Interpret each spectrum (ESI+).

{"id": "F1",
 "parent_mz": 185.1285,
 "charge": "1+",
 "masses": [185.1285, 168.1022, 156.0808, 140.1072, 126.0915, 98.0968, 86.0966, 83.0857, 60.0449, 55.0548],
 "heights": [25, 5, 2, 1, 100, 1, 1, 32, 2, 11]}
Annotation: Ion formula C9H17N2O2+; adduct and structure open. Confidence 0.94. RT 1.6 min.
Fragment ions: 55.0548 = C4H7+ (C5H10N2O2 lost); 83.0857 = C6H11+ (C3H6N2O2 lost); 126.0915 = C7H12NO+ (C2H5NO lost); 168.1022 = C9H14NO2+ (NH3 lost); 185.1285 = C9H17N2O2+ precursor

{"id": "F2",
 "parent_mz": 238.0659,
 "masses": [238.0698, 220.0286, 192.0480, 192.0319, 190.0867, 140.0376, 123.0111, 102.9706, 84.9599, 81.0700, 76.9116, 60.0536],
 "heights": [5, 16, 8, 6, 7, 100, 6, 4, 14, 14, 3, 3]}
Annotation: Unassigned. RT 1.6 min.

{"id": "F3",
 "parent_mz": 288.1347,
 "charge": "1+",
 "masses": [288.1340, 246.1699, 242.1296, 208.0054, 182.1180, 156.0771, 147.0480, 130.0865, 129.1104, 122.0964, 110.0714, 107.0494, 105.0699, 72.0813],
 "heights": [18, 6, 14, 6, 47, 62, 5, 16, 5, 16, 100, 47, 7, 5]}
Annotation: Ion formula C15H18N3O3+; adduct and structure open. Confidence 0.98. RT 1.6 min.
Fragment ions: 72.0813 = C4H10N+; 105.0699 = C8H9+ (C7H9N3O3 lost); 107.0494 = C7H7O+ (C8H11N3O2 lost); 110.0714 = C5H8N3+ (C10H10O3 lost); 122.0964 = C8H12N+ (C7H6N2O3 lost); 130.0865 = C6H12NO2+ (C9H6N2O lost); 156.0771 = C6H10N3O2+ (C9H8O lost); 242.1296 = C14H16N3O+ (CH2O2 lost); 288.1340 = C15H18N3O3+ precursor

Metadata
Source given for the study: environmental samples
MS platform: Q Exactive
Study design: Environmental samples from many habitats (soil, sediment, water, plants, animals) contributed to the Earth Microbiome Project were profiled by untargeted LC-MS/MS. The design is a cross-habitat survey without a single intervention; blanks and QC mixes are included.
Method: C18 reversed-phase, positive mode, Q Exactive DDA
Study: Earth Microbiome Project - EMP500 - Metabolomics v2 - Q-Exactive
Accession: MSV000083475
